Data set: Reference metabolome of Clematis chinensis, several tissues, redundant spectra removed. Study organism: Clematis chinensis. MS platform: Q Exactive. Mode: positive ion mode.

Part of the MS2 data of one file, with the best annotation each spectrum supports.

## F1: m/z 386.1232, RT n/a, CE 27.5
78.0470 -> I=4
79.0550 -> I=5 [C6H7+]
106.0417 -> I=16 [C7H6O+•]
108.0575 -> I=4
122.0602 -> I=8 [C7H8NO+]
123.0681 -> I=9
133.0522 -> I=7
134.0362 -> I=25 [C8H6O2+•]
147.0440 -> I=10 [C9H7O2+]
151.0627 -> I=100 [C8H9NO2+•]
191.0855 -> I=5 [C15H11+ (C5H9NO7 lost)]
193.0496 -> I=8 [C10H9O4+ (C10H11NO3 lost)]
205.0649 -> I=5 [C15H9O+ (C5H11NO6 lost)]
207.0648 -> I=10 [C11H11O4+ (C9H9NO3 lost)]
219.0808 -> I=6 [C16H11O+ (C4H9NO6 lost)]
225.1091 -> I=6
233.0594 -> I=8 [C16H9O2+ (C4H11NO5 lost)]
235.0589 -> I=6
247.0788 -> I=15
265.0860 -> I=6 [C17H13O3+ (C3H7NO4 lost)]
277.0850 -> I=5 [C18H13O3+ (C2H7NO4 lost)]
323.0908 -> I=5 [C19H15O5+ (CH5NO2 lost)]
386.1225 -> I=19 [C20H20NO7+ (precursor)]
Call: Precursor ion composition C20H20NO7+; no structure assigned.

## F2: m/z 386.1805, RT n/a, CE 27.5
57.0343 -> I=5 [C3H5O+]
69.0343 -> I=7 [C4H5O+]
73.0291 -> I=11 [C3H5O2+]
85.0290 -> I=23 [C4H5O2+]
97.0289 -> I=11 [C5H5O2+]
123.0442 -> I=5 [C7H7O2+]
127.0393 -> I=5 [C6H7O3+]
145.0497 -> I=9 [C6H9O4+]
147.0444 -> I=6 [C9H7O2+]
151.0631 -> I=15 [C8H9NO2+•]
160.0519 -> I=19 [C10H8O2+•]
161.0597 -> I=22 [C10H9O2+]
163.0599 -> I=4 [C6H11O5+]
174.0672 -> I=9
189.0909 -> I=100 [C12H13O2+ (C6H15NO6 lost)]
190.0945 -> I=6
223.0932 -> I=9
224.0974 -> I=12
225.1100 -> I=14
351.1440 -> I=15 [C18H23O7+ (H2O + NH3 lost)]
Call: Ion C18H28NO8+, likely [M+NH4]+ of C18H24O8; structure open. Confidence 0.99.

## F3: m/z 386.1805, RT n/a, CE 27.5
69.0342 -> I=8 [C4H5O+]
85.0290 -> I=21 [C4H5O2+]
91.0547 -> I=4 [C7H7+]
97.0288 -> I=7 [C5H5O2+]
103.0545 -> I=6 [C8H7+]
105.0702 -> I=17 [C8H9+]
118.0651 -> I=7 [C8H8N+]
120.0809 -> I=15 [C8H10N+]
160.1119 -> I=65 [C11H14N+]
178.1224 -> I=57 [C11H16NO+]
189.0902 -> I=4 [C12H13O2+ (C6H15NO6 lost)]
206.1173 -> I=11 [C12H16NO2+ (C6H12O6 lost)]
224.1278 -> I=100 [C12H18NO3+ (C6H10O5 lost)]
225.1313 -> I=5
Call: Ion C18H28NO8+, likely [M+H]+ of C18H27NO8; structure open. Class: Carboxylic acids and derivatives. Confidence 1.00.
Ranked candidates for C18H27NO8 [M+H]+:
  CC(CNC(Cc1ccccc1)C(=O)O)OC1OC(CO)C(O)C(O)C1O (in silico), p=21%
  not listed, p=79%

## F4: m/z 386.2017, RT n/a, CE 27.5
55.0186 -> I=6 [C3H3O+]
57.0343 -> I=16 [C3H5O+]
61.0291 -> I=9 [C2H5O2+]
69.0342 -> I=33 [C4H5O+]
73.0291 -> I=76 [C3H5O2+]
81.0340 -> I=4 [C5H5O+]
85.0290 -> I=100 [C4H5O2+]
87.0446 -> I=9 [C4H7O2+]
91.0395 -> I=5 [C3H7O3+]
97.0288 -> I=51 [C5H5O2+]
109.0286 -> I=7 [C6H5O2+]
115.0392 -> I=25 [C5H7O3+]
127.0388 -> I=28 [C6H7O3+]
133.0494 -> I=34 [C5H9O4+]
145.0494 -> I=49 [C6H9O4+]
150.0759 -> I=4 [C5H12NO4+]
163.0600 -> I=25 [C6H11O5+]
189.0910 -> I=9 [C12H13O2+ (C3H19NO8 lost)]
223.0941 -> I=7
224.0971 -> I=15
241.0709 -> I=6
259.0816 -> I=7
Call: Ion C15H32NO10+, likely [M+NH4]+ of C15H28O10; structure open. Confidence 0.99.

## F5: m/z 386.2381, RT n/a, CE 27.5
55.0551 -> I=8 [C4H7+]
57.0707 -> I=13 [C4H9+]
65.0394 -> I=6 [C5H5+]
69.0342 -> I=5 [C4H5O+]
83.0863 -> I=4 [C6H11+]
85.0290 -> I=17 [C4H5O2+]
89.0602 -> I=67 [C4H9O2+]
97.0287 -> I=5 [C5H5O2+]
101.0966 -> I=11 [C6H13O+]
133.0860 -> I=25 [C6H13O3+]
137.0598 -> I=13 [C8H9O2+]
145.1220 -> I=15 [C8H17O2+]
151.0965 -> I=27 [C6H15O4+]
181.0493 -> I=72 [C9H9O4+]
207.1589 -> I=100 [C10H23O4+ (C6H13NO5 lost)]
Call: Ion C16H36NO9+, likely [M+NH4]+ of C16H32O9; structure open. Class: Organooxygen compounds. Confidence 0.96.
Ranked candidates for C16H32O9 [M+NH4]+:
  CCCCOCCOCCOCCOC1OC(CO)C(O)C(O)C1O (in silico), p=22%
  not listed, p=78%

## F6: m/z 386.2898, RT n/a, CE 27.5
55.0550 -> I=55 [C4H7+]
67.0551 -> I=100 [C5H7+]
69.0705 -> I=35 [C5H9+]
69.9818 -> I=20
79.0548 -> I=46 [C6H7+]
81.0704 -> I=88 [C6H9+]
91.0544 -> I=41 [C7H7+]
93.0702 -> I=41 [C7H9+]
95.0860 -> I=30 [C7H11+]
105.0701 -> I=30 [C8H9+]
107.0858 -> I=52 [C8H11+]
109.1016 -> I=48 [C8H13+]
131.0861 -> I=27 [C10H11+]
133.1014 -> I=32 [C10H13+]
135.1167 -> I=26 [C10H15+]
147.1172 -> I=19 [C11H15+]
157.1225 -> I=26 [C9H17O2+]
213.9787 -> I=24
241.1984 -> I=19
274.0634 -> I=24
277.2161 -> I=39 [C18H29O2+ (C3H11NO3 lost)]
351.2494 -> I=34
Call: Ion C21H40NO5+, likely [M+NH4]+ of C21H36O5; structure open. Class: Fatty Acyls. Confidence 0.98.

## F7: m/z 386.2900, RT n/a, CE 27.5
57.0343 -> I=39 [C3H5O+]
57.0705 -> I=39 [C4H9+]
67.0549 -> I=97 [C5H7+]
70.0942 -> I=63
79.0548 -> I=100 [C6H7+]
81.0705 -> I=85 [C6H9+]
91.0548 -> I=82 [C7H7+]
93.0704 -> I=88 [C7H9+]
95.0498 -> I=39 [C6H7O+]
95.0861 -> I=57 [C7H11+]
107.0858 -> I=52 [C8H11+]
119.0856 -> I=45 [C9H11+]
159.1170 -> I=33 [C12H15+]
269.1741 -> I=46 [C15H25O4+ (C6H15NO lost)]
368.2796 -> I=78 [C21H38NO4+ (H2O lost)]
386.2850 -> I=40
Call: Composition C21H40NO5+; not identified further. Confidence 0.98.
Ranked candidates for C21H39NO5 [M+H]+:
  Mycestericin E, CCCCCCC(=O)CCCCCCC=CCCC(O)C(N)(CO)C(=O)O, p=23%
  not listed, p=77%

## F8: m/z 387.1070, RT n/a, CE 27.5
55.0185 -> I=4 [C3H3O+]
91.0546 -> I=5 [C7H7+]
95.0495 -> I=4 [C6H7O+]
111.0442 -> I=9 [C6H7O2+]
119.0492 -> I=11 [C8H7O+]
121.0286 -> I=5 [C7H5O2+]
123.0441 -> I=100 [C7H7O2+]
137.0596 -> I=8 [C8H9O2+]
147.0438 -> I=49 [C9H7O2+]
151.0384 -> I=4 [C8H7O3+]
161.0595 -> I=12 [C10H9O2+]
163.0388 -> I=8 [C9H7O3+]
165.0545 -> I=24 [C9H9O3+]
175.0388 -> I=48 [C10H7O3+]
177.0545 -> I=10 [C10H9O3+]
189.0543 -> I=24 [C11H9O3+ (C9H10O5 lost)]
191.0704 -> I=4 [C11H11O3+ (C9H8O5 lost)]
205.0493 -> I=11 [C11H9O4+ (C9H10O4 lost)]
207.0648 -> I=20 [C11H11O4+ (C9H8O4 lost)]
217.0493 -> I=7 [C12H9O4+ (C8H10O4 lost)]
219.0650 -> I=4 [C12H11O4+ (C8H8O4 lost)]
235.0597 -> I=63 [C12H11O5+ (C8H8O3 lost)]
327.0856 -> I=76 [C18H15O6+ (C2H4O2 lost)]
328.0886 -> I=6
369.0957 -> I=6 [C20H17O7+ (H2O lost)]
Call: Ion C20H19O8+, likely [M+H]+ of C20H18O8; structure open. Confidence 0.84.

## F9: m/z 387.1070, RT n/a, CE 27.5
91.0547 -> I=10 [C7H7+]
95.0496 -> I=11 [C6H7O+]
103.0545 -> I=10 [C8H7+]
119.0492 -> I=9 [C8H7O+]
121.0649 -> I=6
123.0443 -> I=12 [C7H7O2+]
130.0417 -> I=7 [C9H6O+•]
131.0492 -> I=29 [C9H7O+]
133.0285 -> I=7 [C8H5O2+]
135.0441 -> I=12 [C8H7O2+]
137.0596 -> I=21 [C8H9O2+]
147.0439 -> I=15 [C9H7O2+]
149.0231 -> I=6 [C8H5O3+]
149.0596 -> I=7 [C9H9O2+]
150.0673 -> I=15 [C9H10O2+•]
161.0231 -> I=7 [C9H5O3+]
162.0675 -> I=12 [C10H10O2+•]
163.0390 -> I=10 [C9H7O3+]
163.0757 -> I=6 [C10H11O2+]
179.0337 -> I=24 [C9H7O4+]
205.0495 -> I=6
207.0286 -> I=33 [C10H7O5+ (C10H12O3 lost)]
209.0441 -> I=18 [C10H9O5+ (C10H10O3 lost)]
233.0433 -> I=8
245.0452 -> I=6
263.0547 -> I=19 [C13H11O6+ (C7H8O2 lost)]
337.0694 -> I=7
387.1061 -> I=100 [C20H19O8+ (precursor)]
Call: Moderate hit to Cleomiscosin A, COc1cc(C2Oc3c(OC)cc4ccc(=O)oc4c3OC2CO)ccc1O; C20H18O8 as [M+H]+. The formula is firmer than the structure. (Lignans, neolignans and related compounds / Coumarinolignans)

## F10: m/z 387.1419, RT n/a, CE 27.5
122.0363 -> I=8
137.0596 -> I=100 [C8H9O2+]
167.0702 -> I=9 [C9H11O3+]
181.0494 -> I=11 [C9H9O4+]
357.1330 -> I=11 [C20H21O6+ (CH2O lost)]
387.1421 -> I=40 [C21H23O7+ (precursor)]
Call: Composition C21H23O7+; not identified further. Confidence 1.00.

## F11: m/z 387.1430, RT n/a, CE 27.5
65.0394 -> I=7 [C5H5+]
67.0549 -> I=7 [C5H7+]
79.0549 -> I=5 [C6H7+]
91.0548 -> I=6 [C7H7+]
94.0417 -> I=5
95.0497 -> I=6 [C6H7O+]
97.0653 -> I=6 [C6H9O+]
103.0545 -> I=36 [C8H7+]
107.0493 -> I=8 [C7H7O+]
115.0547 -> I=5 [C9H7+]
117.0703 -> I=6 [C9H9+]
118.0412 -> I=9
122.0365 -> I=10 [C7H6O2+•]
131.0491 -> I=35 [C9H7O+]
133.0649 -> I=6 [C9H9O+]
137.0596 -> I=100 [C8H9O2+]
145.0649 -> I=6 [C10H9O+]
148.0519 -> I=17 [C9H8O2+•]
151.0389 -> I=80 [C8H7O3+]
161.0597 -> I=6 [C10H9O2+]
163.0754 -> I=34 [C10H11O2+]
167.0703 -> I=25 [C9H11O3+]
171.0652 -> I=6 [C8H11O4+]
181.0494 -> I=62 [C9H9O4+]
191.0701 -> I=98 [C11H11O3+ (C10H12O4 lost)]
355.1176 -> I=6 [C20H19O6+ (CH4O lost)]
357.1340 -> I=15 [C20H21O6+ (CH2O lost)]
387.1434 -> I=40 [C21H23O7+ (precursor)]
Call: Composition C21H23O7+; not identified further. Confidence 1.00.

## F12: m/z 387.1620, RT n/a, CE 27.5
99.0444 -> I=10 [C5H7O2+]
163.1096 -> I=9 [C9H16NaO+]
225.1094 -> I=100 [C10H18NaO4+ (C6H10O5 lost)]
387.1623 -> I=86 [C16H28NaO9+ (precursor)]
Call: Ion C16H28NaO9+, likely [M+Na]+ of C16H28O9; structure open. Confidence 0.97.

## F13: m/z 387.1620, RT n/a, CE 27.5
123.0441 -> I=6 [C7H7O2+]
167.0705 -> I=4 [C9H11O3+]
185.0419 -> I=9 [C6H10NaO5+]
189.0914 -> I=4 [C12H13O2+ (C4H15NaO7 lost)]
190.0940 -> I=8
225.1093 -> I=79 [C10H18NaO4+ (C6H10O5 lost)]
226.1126 -> I=4
387.1625 -> I=100 [C16H28NaO9+ (precursor)]
Call: Ion C16H28NaO9+, likely [M+Na]+ of C16H28O9; structure open. Confidence 0.95.

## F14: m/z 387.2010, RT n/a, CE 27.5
69.0342 -> I=20 [C4H5O+]
81.0340 -> I=8 [C5H5O+]
81.0704 -> I=12 [C6H9+]
85.0290 -> I=100 [C4H5O2+]
95.0857 -> I=6 [C7H11+]
105.0702 -> I=5 [C8H9+]
109.0649 -> I=6 [C7H9O+]
109.1015 -> I=9 [C8H13+]
119.0857 -> I=4 [C9H11+]
123.1169 -> I=48 [C9H15+]
125.0598 -> I=58 [C7H9O2+]
127.0390 -> I=4 [C6H7O3+]
139.0752 -> I=11 [C8H11O2+]
147.1165 -> I=5 [C11H15+]
149.0957 -> I=4 [C10H13O+]
151.0752 -> I=5 [C9H11O2+]
189.1272 -> I=10 [C13H17O+ (C6H14O7 lost)]
207.1377 -> I=35 [C13H19O2+ (C6H12O6 lost)]
225.1482 -> I=80 [C13H21O3+ (C6H10O5 lost)]
351.1789 -> I=4
387.2006 -> I=54 [C19H31O8+ (precursor)]
Call: Ion C19H31O8+, likely [M+H]+ of C19H30O8; structure open. Confidence 0.80.
Ranked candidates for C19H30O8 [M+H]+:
  CC(=O)C=C(O)C1=C(C)CC(OC2OC(CO)C(O)C(O)C2O)CC1(C)C, p=16%
  CC(=O)C=CC12OC1(C)CC(OC1OC(CO)C(O)C(O)C1O)CC2(C)C, p=4%
  not listed, p=80%

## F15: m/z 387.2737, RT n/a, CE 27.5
55.0550 -> I=29 [C4H7+]
57.0343 -> I=13 [C3H5O+]
67.0549 -> I=100 [C5H7+]
69.0706 -> I=33 [C5H9+]
70.0657 -> I=9
71.0497 -> I=15 [C4H7O+]
79.0548 -> I=48 [C6H7+]
81.0704 -> I=65 [C6H9+]
83.0861 -> I=14 [C6H11+]
91.0547 -> I=23 [C7H7+]
93.0704 -> I=57 [C7H9+]
95.0859 -> I=55 [C7H11+]
97.0650 -> I=9 [C6H9O+]
97.1017 -> I=15 [C7H13+]
105.0701 -> I=15 [C8H9+]
107.0858 -> I=29 [C8H11+]
109.1014 -> I=32 [C8H13+]
119.0854 -> I=11 [C9H11+]
121.1012 -> I=36 [C9H13+]
131.0854 -> I=9 [C10H11+]
133.1013 -> I=14 [C10H13+]
135.1167 -> I=20 [C10H15+]
139.1116 -> I=12 [C9H15O+]
149.1325 -> I=9 [C11H17+]
173.1176 -> I=9 [C9H17O3+]
259.2043 -> I=10
277.2156 -> I=20 [C18H29O2+ (C3H10O4 lost)]
387.2721 -> I=17 [C21H39O6+ (precursor)]
Call: Ion C21H39O6+, likely [M+H]+ of C21H38O6; structure open. Confidence 0.88.

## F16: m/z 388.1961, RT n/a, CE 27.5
85.0290 -> I=11 [C4H5O2+]
121.0648 -> I=9
123.0441 -> I=7 [C7H7O2+]
131.0489 -> I=5 [C9H7O+]
149.0596 -> I=71 [C9H9O2+]
191.1064 -> I=100 [C12H15O2+ (C6H15NO6 lost)]
215.1068 -> I=7
257.1166 -> I=7 [C16H17O3+ (C2H13NO5 lost)]
Call: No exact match. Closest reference: 2-[4-(3-hydroxybutyl)phenoxy]-6-(hydroxymethyl)oxane-3,4,5-triol, CC(O)CCc1ccc(OC2OC(CO)C(O)C(O)C2O)cc1 ([M+NH4]+ 346.1860), shifted by +42.0106 (+C2H2O). Likely C18H26O8, observed as [M+NH4]+. The formula is firmer than the structure.

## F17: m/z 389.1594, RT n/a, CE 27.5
55.0187 -> I=42 [C3H3O+]
65.0393 -> I=11 [C5H5+]
85.0291 -> I=6 [C4H5O2+]
95.0496 -> I=8 [C6H7O+]
103.0546 -> I=18 [C8H7+]
107.0495 -> I=9 [C7H7O+]
110.0362 -> I=5
121.0649 -> I=6 [C8H9O+]
123.0442 -> I=7 [C7H7O2+]
129.0701 -> I=11 [C10H9+]
131.0491 -> I=23 [C9H7O+]
137.0595 -> I=38 [C8H9O2+]
149.0596 -> I=9 [C9H9O2+]
153.0545 -> I=8 [C8H9O3+]
157.0649 -> I=7 [C11H9O+]
163.0749 -> I=10 [C10H11O2+]
167.0702 -> I=22 [C9H11O3+]
171.0651 -> I=8 [C8H11O4+]
175.0750 -> I=14 [C11H11O2+]
177.0545 -> I=40 [C10H9O3+]
181.0494 -> I=100 [C9H9O4+]
189.0909 -> I=12 [C12H13O2+]
209.0806 -> I=58 [C11H13O4+ (C10H12O3 lost)]
217.0858 -> I=9 [C13H13O3+ (C8H12O4 lost)]
277.0864 -> I=10 [C18H13O3+ (C3H12O4 lost)]
339.1219 -> I=12 [C20H19O5+ (CH6O2 lost)]
371.1464 -> I=11
389.1586 -> I=43 [C21H25O7+ (precursor)]
Call: Ion C21H25O7+, likely [M+H]+ of C21H24O7; structure open. Confidence 0.75.
Ranked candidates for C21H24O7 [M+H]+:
  Medioresil, COc1cc(C2OCC3C(c4cc(OC)c(O)c(OC)c4)OCC23)ccc1O, p=12%
  COc1cc(CC2COCC2C(=O)c2cc(OC)c(O)c(OC)c2)ccc1O (in silico), p=11%
  not listed, p=77%

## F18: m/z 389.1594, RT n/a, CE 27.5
55.0187 -> I=30 [C3H3O+]
65.0393 -> I=12 [C5H5+]
91.0546 -> I=11 [C7H7+]
95.0500 -> I=12 [C6H7O+]
103.0547 -> I=25 [C8H7+]
119.0494 -> I=10 [C8H7O+]
123.0443 -> I=10 [C7H7O2+]
131.0491 -> I=28 [C9H7O+]
137.0598 -> I=44 [C8H9O2+]
138.0632 -> I=10
149.0598 -> I=15 [C9H9O2+]
151.0393 -> I=13 [C8H7O3+]
151.0754 -> I=14 [C9H11O2+]
157.0653 -> I=11 [C11H9O+]
161.0597 -> I=11 [C10H9O2+]
163.0754 -> I=12 [C10H11O2+]
167.0703 -> I=67 [C9H11O3+]
171.0650 -> I=10 [C8H11O4+]
175.0752 -> I=51 [C11H11O2+]
177.0546 -> I=35 [C10H9O3+]
181.0493 -> I=100 [C9H9O4+]
183.0655 -> I=11 [C9H11O4+]
189.0907 -> I=11 [C12H13O2+]
195.1019 -> I=15 [C11H15O3+ (C10H10O4 lost)]
209.0811 -> I=45 [C11H13O4+ (C10H12O3 lost)]
219.1013 -> I=23 [C13H15O3+ (C8H10O4 lost)]
277.0854 -> I=10 [C18H13O3+ (C3H12O4 lost)]
389.1598 -> I=28 [C21H25O7+ (precursor)]
Call: Composition C21H25O7+; not identified further. Confidence 1.00.

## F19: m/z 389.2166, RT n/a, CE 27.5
67.0549 -> I=17 [C5H7+]
69.0344 -> I=11 [C4H5O+]
69.0705 -> I=11 [C5H9+]
71.0498 -> I=22 [C4H7O+]
81.0704 -> I=12 [C6H9+]
85.0291 -> I=17 [C4H5O2+]
93.0703 -> I=19 [C7H9+]
95.0862 -> I=56 [C7H11+]
99.0447 -> I=20 [C5H7O2+]
107.0856 -> I=36 [C8H11+]
109.1012 -> I=20 [C8H13+]
121.0656 -> I=12 [C8H9O+]
121.1015 -> I=24 [C9H13+]
131.0849 -> I=13 [C10H11+]
133.1015 -> I=33 [C10H13+]
135.0806 -> I=20 [C9H11O+]
135.1169 -> I=20 [C10H15+]
137.0599 -> I=17 [C8H9O2+]
149.0961 -> I=26 [C10H13O+]
151.1116 -> I=18 [C10H15O+]
163.1483 -> I=21 [C12H19+]
173.1326 -> I=41 [C13H17+]
181.0495 -> I=16 [C9H9O4+]
191.1431 -> I=100 [C13H19O+ (C6H14O7 lost)]
209.1534 -> I=79 [C13H21O2+ (C6H12O6 lost)]
227.0894 -> I=18
227.1647 -> I=16 [C13H23O3+ (C6H10O5 lost)]
310.2208 -> I=11
Call: Ion C19H33O8+, likely [M+H]+ of C19H32O8; structure open. Confidence 0.93.

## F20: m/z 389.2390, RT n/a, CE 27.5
69.0706 -> I=7 [C5H9+]
86.0969 -> I=100 [C5H12N+]
143.1178 -> I=10 [C7H15N2O+]
171.1127 -> I=9 [C8H15N2O2+]
219.1337 -> I=5 [C9H19N2O4+ (C8H14N2O2 lost)]
Call: Ion C17H33N4O6+, likely [M+H]+ of C17H32N4O6; structure open. Class: Polypeptides. Confidence 0.97.
